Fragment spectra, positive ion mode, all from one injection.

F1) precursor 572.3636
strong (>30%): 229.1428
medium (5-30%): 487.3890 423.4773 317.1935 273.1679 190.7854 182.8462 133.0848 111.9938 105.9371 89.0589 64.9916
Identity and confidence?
The ion is C26H54NO12+. Another ion of the same compound would help confirm this. RT 387 s.
Fragment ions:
- 89.0589 = C4H9O2+
- 133.0848 = C6H13O3+
- 229.1428 = C12H21O4+
- 273.1679 = C14H25O5+

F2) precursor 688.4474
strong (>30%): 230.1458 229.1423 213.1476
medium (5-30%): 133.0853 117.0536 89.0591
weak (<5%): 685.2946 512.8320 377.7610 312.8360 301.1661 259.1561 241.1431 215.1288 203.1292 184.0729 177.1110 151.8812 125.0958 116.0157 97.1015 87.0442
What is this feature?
Likely formula C32H62O14 ([M+NH4]+, ion C32H66NO14+). RT 436 s.
Fragment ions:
- 89.0591 = C4H9O2+
- 117.0536 = C5H9O3+
- 133.0853 = C6H13O3+
- 213.1476 = C12H21O3+
- 229.1423 = C12H21O4+

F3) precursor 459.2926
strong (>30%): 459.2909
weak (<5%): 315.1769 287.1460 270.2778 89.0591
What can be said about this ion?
The ion is C22H44NaO8+. RT 536 s.
Possible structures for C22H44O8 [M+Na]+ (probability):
- 0.14 CCCCCCCCCCOCCOCCOCCOCCOCCOCC(=O)O
- 0.86 something else
Fragment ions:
- 89.0591 = C4H9O2+
- 287.1460 = C12H24NaO6+
- 315.1769 = C14H28NaO6+
- 459.2909 = C22H44NaO8+ precursor

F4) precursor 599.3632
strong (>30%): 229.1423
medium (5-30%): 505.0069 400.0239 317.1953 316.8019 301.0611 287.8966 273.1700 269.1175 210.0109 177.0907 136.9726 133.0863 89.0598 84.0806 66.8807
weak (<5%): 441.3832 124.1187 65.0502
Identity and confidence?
The ion is C28H55O13+. Another ion of the same compound would help confirm this. RT 390 s.
Fragment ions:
- 89.0598 = C4H9O2+
- 133.0863 = C6H13O3+
- 177.0907 = C11H13O2+
- 229.1423 = C12H21O4+
- 317.1953 = C16H29O6+

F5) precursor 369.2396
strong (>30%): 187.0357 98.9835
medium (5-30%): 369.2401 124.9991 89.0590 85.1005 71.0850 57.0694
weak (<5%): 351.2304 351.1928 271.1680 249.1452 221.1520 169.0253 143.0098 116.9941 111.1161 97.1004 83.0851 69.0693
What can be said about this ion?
Likely formula C17H37O6P ([M+H]+, ion C17H38O6P+). Class: Organic phosphoric acids and derivatives. RT 554 s.
Possible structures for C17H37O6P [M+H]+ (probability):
- 0.23 2-(2-tridecoxyethoxy)ethyl dihydrogen phosphate, CCCCCCCCCCCCCOCCOCCOP(=O)(O)O
- 0.13 2-[2-(11-methyldodecoxy)ethoxy]ethyl dihydrogen phosphate, CC(C)CCCCCCCCCCOCCOCCOP(=O)(O)O
- 0.64 something else
Fragment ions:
- 57.0694 = C4H9+
- 71.0850 = C5H11+
- 85.1005 = C6H13+
- 89.0590 = C4H9O2+
- 98.9835 = H4O4P+
- 124.9991 = C2H6O4P+
- 187.0357 = C4H12O6P+
- 369.2401 = C17H38O6P+ precursor

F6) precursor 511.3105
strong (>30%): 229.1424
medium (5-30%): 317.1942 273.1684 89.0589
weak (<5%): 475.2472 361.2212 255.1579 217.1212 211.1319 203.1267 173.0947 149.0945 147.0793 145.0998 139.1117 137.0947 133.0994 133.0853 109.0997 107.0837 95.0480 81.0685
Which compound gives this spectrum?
Likely formula C24H46O11 ([M+H]+, ion C24H47O11+). RT 382 s.
Fragment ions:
- 89.0589 = C4H9O2+
- 133.0853 = C6H13O3+
- 229.1424 = C12H21O4+
- 273.1684 = C14H25O5+
- 317.1942 = C16H29O6+

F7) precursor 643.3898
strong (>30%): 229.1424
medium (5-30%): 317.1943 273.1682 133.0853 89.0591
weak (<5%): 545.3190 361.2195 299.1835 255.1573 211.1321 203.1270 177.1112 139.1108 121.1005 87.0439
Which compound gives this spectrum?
The ion is C30H59O14+. RT 394 s.
Fragment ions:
- 89.0591 = C4H9O2+
- 133.0853 = C6H13O3+
- 229.1424 = C12H21O4+
- 255.1573 = C14H23O4+
- 273.1682 = C14H25O5+
- 317.1943 = C16H29O6+

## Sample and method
Source given for the study: environmental samples
Acquired on: LTQ Orbitrap Elite
Method: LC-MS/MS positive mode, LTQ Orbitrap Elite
Site: Imperial Beach
Setting: surf zone
Latitude and longitude as deposited: 32.58 N, 117.13 W
Extract: PPL solid-phase extraction
Material: seawater or river water
Study: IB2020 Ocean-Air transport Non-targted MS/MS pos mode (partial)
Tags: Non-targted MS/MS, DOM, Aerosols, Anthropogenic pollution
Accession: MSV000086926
